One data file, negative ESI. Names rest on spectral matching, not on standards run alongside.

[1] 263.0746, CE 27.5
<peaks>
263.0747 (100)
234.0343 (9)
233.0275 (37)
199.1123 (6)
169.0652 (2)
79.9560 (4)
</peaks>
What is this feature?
Ion C14H15O3S-, likely [M-H]- of C14H16O3S; structure open. Class: Naphthalenes. Estimated probability 0.99.
Peak assignments: 263.0747: C14H15O3S- precursor; 233.0275: C12H9O3S- (C2H6 lost); 199.1123: C14H15O- (O2S lost)
Candidates for C14H16O3S [M-H]-, with the chance of each: 4-butan-2-ylnaphthalene-1-sulfonic acid, CCC(C)c1ccc(S(=O)(=O)O)c2ccccc12 (0.22); 6-butan-2-ylnaphthalene-2-sulfonic acid, CCC(C)c1ccc2cc(S(=O)(=O)O)ccc2c1 (0.08); 5-butan-2-ylnaphthalene-1-sulfonic acid, CCC(C)c1cccc2c(S(=O)(=O)O)cccc12 (0.04); 8-butan-2-ylnaphthalene-2-sulfonic acid, CCC(C)c1cccc2ccc(S(=O)(=O)O)cc12 (0.03); other (0.63)

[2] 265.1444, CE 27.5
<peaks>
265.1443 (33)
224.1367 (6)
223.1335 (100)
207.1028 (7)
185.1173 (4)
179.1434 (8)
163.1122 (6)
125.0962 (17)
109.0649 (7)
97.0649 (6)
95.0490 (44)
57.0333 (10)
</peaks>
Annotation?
Composition C15H21O4-; not identified further. Estimated probability 1.00.
Peak assignments: 265.1443: C15H21O4- precursor; 223.1335: C13H19O3- (C2H2O lost); 207.1028: C12H15O3- (C3H6O lost); 163.1122: C11H15O-

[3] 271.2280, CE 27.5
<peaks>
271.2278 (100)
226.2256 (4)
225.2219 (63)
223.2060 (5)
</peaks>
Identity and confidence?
Composition C16H31O3-; not identified further. Estimated probability 1.00.
Peak assignments: 271.2278: C16H31O3- precursor; 225.2219: C15H29O- (CH2O2 lost)

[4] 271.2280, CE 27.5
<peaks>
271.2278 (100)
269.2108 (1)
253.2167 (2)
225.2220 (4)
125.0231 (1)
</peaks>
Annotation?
Composition C16H31O3-; not identified further. Estimated probability 1.00.
Peak assignments: 271.2278: C16H31O3- precursor; 225.2220: C15H29O- (CH2O2 lost)

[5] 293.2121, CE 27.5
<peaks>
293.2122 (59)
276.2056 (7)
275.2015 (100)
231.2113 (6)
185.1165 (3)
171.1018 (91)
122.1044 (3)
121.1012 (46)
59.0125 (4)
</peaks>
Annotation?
C18H30O3, seen as [M-H]-: FA 18:3;O. Only the carbons, unsaturation and extra oxygens of the chain are known. Belongs to fatty acid. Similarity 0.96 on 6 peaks.
Peak assignments: 293.2122: C18H29O3- precursor; 275.2015: C18H27O2- (H2O lost)

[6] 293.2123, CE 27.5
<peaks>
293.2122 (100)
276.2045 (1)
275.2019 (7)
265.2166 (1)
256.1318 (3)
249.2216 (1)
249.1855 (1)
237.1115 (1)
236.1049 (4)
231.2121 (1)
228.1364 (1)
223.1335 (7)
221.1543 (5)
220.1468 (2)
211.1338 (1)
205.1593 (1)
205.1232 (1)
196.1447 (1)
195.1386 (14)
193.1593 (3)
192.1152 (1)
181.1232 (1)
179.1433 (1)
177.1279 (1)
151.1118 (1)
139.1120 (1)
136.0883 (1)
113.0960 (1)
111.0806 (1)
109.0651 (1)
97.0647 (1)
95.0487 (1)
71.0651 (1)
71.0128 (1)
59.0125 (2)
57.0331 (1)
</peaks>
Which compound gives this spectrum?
Composition C18H29O3-; not identified further. Class: Fatty Acyls. Estimated probability 1.00.
Peak assignments: 293.2122: C18H29O3- precursor; 275.2019: C18H27O2- (H2O lost); 223.1335: C13H19O3- (C5H10 lost); 221.1543: C14H21O2- (C4H8O lost); 220.1468: C14H20O2-•; 211.1338: C12H19O3- (C6H10 lost); 205.1232: C13H17O2- (C5H12O lost); 195.1386: C12H19O2- (C6H10O lost); 193.1593: C13H21O-; 181.1232: C11H17O2-; 177.1279: C12H17O-

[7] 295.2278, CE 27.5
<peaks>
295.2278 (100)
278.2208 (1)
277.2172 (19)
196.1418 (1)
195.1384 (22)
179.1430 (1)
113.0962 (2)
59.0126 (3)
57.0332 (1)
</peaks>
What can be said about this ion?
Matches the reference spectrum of FA 18:2;O: C18H32O3, ion [M-H]-. Belongs to fatty acid. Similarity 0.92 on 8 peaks.
Peak assignments: 295.2278: C18H31O3- precursor; 277.2172: C18H29O2- (H2O lost)

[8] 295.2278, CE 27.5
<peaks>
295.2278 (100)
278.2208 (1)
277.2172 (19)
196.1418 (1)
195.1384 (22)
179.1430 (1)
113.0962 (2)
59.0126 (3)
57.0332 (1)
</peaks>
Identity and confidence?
FA 18:2;O, C18H32O3, [M-H]- (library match). Belongs to fatty acid. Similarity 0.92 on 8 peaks.
Peak assignments: 295.2278: C18H31O3- precursor; 277.2172: C18H29O2- (H2O lost)

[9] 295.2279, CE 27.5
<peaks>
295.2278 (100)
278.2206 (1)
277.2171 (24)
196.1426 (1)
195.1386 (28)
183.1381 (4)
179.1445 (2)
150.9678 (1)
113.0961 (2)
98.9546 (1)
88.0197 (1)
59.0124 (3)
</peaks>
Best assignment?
Composition C18H31O3-; not identified further. Class: Fatty Acyls. Estimated probability 1.00.
Peak assignments: 295.2278: C18H31O3- precursor; 277.2171: C18H29O2- (H2O lost); 195.1386: C12H19O2-; 179.1445: C12H19O-

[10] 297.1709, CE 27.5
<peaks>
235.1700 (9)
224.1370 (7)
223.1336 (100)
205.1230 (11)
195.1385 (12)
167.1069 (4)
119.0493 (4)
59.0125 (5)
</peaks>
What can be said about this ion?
Composition C16H25O5-; not identified further. Estimated probability 0.98.
Peak assignments: 235.1700: C15H23O2- (CH2O3 lost); 223.1336: C13H19O3- (C3H6O2 lost); 205.1230: C13H17O2- (C3H8O3 lost); 195.1385: C12H19O2-

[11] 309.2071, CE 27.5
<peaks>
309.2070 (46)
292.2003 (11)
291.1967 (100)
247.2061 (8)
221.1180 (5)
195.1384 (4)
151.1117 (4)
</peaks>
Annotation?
Composition C18H29O4-; not identified further. Estimated probability 1.00.
Peak assignments: 309.2070: C18H29O4- precursor; 291.1967: C18H27O3- (H2O lost); 221.1180: C13H17O3- (C5H12O lost)

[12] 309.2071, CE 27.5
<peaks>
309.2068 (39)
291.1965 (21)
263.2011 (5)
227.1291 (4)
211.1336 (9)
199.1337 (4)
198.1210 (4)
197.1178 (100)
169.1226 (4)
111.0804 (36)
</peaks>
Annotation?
Composition C18H29O4-; not identified further. Estimated probability 1.00.
Peak assignments: 309.2068: C18H29O4- precursor; 291.1965: C18H27O3- (H2O lost); 227.1291: C12H19O4- (C6H10 lost); 211.1336: C12H19O3- (C6H10O lost); 197.1178: C11H17O3-

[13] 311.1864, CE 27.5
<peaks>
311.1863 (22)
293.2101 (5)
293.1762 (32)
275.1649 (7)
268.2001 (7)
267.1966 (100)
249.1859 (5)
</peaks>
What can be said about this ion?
Ion C17H27O5-, likely [M-H]- of C17H28O5; structure open. Estimated probability 0.98.
Peak assignments: 311.1863: C17H27O5- precursor; 293.1762: C17H25O4- (H2O lost); 275.1649: C17H23O3- (2 H2O lost); 267.1966: C16H27O3- (CO2 lost); 249.1859: C16H25O2- (CH2O3 lost)
Candidates for C17H28O5 [M-H]-, with the chance of each: 11-(2-hydroxy-3,4-dimethyl-5-oxofuran-2-yl)undecanoic acid, CC1=C(C)C(O)(CCCCCCCCCCC(=O)O)OC1=O (0.35); other (0.65)

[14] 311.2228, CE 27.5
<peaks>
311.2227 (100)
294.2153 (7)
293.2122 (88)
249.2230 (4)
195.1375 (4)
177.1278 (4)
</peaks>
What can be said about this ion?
Composition C18H31O4-; not identified further. Class: Fatty Acyls. Estimated probability 1.00.
Peak assignments: 311.2227: C18H31O4- precursor; 293.2122: C18H29O3- (H2O lost); 249.2230: C17H29O- (CH2O3 lost)

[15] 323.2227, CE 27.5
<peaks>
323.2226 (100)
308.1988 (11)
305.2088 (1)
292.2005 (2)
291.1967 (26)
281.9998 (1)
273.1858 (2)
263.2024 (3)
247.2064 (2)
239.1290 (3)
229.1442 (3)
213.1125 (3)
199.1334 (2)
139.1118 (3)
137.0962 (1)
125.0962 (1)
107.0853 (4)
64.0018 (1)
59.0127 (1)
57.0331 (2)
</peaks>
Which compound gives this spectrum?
Composition C19H31O4-; not identified further. Estimated probability 1.00.
Peak assignments: 323.2226: C19H31O4- precursor; 291.1967: C18H27O3- (CH4O lost); 273.1858: C18H25O2- (CH6O2 lost); 263.2024: C17H27O2- (C2H4O2 lost); 247.2064: C17H27O- (C2H4O3 lost); 239.1290: C13H19O4- (C6H12 lost); 229.1442: C12H21O4- (C7H10 lost); 199.1334: C11H19O3-

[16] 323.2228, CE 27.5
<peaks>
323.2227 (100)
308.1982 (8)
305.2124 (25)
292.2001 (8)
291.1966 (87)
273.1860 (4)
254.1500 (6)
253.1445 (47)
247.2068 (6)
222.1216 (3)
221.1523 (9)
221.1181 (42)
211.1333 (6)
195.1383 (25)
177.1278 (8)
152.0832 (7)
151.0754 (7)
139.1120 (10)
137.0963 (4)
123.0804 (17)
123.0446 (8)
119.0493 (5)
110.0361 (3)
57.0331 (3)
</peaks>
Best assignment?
Ion C19H31O4-, likely [M-H]- of C19H32O4; structure open. Estimated probability 0.99.
Peak assignments: 323.2227: C19H31O4- precursor; 305.2124: C19H29O3- (H2O lost); 291.1966: C18H27O3- (CH4O lost); 273.1860: C18H25O2- (CH6O2 lost); 253.1445: C14H21O4- (C5H10 lost); 247.2068: C17H27O- (C2H4O3 lost); 221.1181: C13H17O3-; 123.0446: C7H7O2-

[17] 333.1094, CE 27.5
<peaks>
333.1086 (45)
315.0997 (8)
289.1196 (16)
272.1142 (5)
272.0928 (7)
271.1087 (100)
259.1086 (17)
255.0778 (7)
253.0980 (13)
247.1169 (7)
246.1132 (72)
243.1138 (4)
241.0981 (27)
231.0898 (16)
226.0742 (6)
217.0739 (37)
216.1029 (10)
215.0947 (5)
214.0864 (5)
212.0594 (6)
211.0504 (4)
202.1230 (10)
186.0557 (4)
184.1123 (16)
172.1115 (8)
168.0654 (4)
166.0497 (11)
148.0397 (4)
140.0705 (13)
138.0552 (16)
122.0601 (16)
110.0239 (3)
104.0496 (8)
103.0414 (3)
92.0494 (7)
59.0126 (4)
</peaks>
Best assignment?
Ion C16H17N2O6-, likely [M-H]- of C16H18N2O6; structure open. Estimated probability 0.99.
Peak assignments: 333.1086: C16H17N2O6- precursor; 315.0997: C16H15N2O5- (H2O lost); 289.1196: C15H17N2O4- (CO2 lost); 272.0928: C15H14NO4- (CH3NO2 lost); 271.1087: C15H15N2O3- (CH2O3 lost); 259.1086: C14H15N2O3- (C2H2O3 lost); 255.0778: C14H11N2O3- (C2H6O3 lost); 253.0980: C15H13N2O2- (CH4O4 lost); 246.1132: C14H16NO3- (C2HNO3 lost); 241.0981: C14H13N2O2- (C2H4O4 lost); 231.0898: C13H13NO3-•; 217.0739: C12H11NO3-•; 216.1029: C13H14NO2-

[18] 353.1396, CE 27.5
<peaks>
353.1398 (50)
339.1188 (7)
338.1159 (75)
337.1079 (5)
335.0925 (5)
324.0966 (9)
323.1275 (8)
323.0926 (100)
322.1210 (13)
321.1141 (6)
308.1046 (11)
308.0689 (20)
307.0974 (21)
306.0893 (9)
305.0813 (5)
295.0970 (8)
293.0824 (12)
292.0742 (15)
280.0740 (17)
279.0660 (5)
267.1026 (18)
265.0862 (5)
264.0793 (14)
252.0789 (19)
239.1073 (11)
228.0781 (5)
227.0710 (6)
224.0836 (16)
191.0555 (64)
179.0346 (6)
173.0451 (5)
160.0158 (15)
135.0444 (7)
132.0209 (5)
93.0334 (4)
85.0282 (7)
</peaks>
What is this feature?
Ion C21H21O5-, likely [M-H]- of C21H22O5; structure open. Estimated probability 1.00.
Peak assignments: 353.1398: C21H21O5- precursor; 338.1159: C20H18O5-•; 337.1079: C20H17O5- (CH4 lost); 323.0926: C19H15O5- (C2H6 lost); 322.1210: C20H18O4-•; 321.1141: C20H17O4- (CH4O lost); 307.0974: C19H15O4- (C2H6O lost); 293.0824: C18H13O4- (C3H8O lost); 292.0742: C18H12O4-•; 280.0740: C17H12O4-•; 279.0660: C17H11O4- (C4H10O lost); 267.1026: C17H15O3- (C4H6O2 lost); 264.0793: C17H12O3-•; 252.0789: C16H12O3-•; 239.1073: C16H15O2-; 227.0710: C14H11O3-; 179.0346: C9H7O4-; 173.0451: C7H9O5-

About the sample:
Source given for the study: Artocarpus heterophyllus
Mass spectrometer: Q Exactive
Title: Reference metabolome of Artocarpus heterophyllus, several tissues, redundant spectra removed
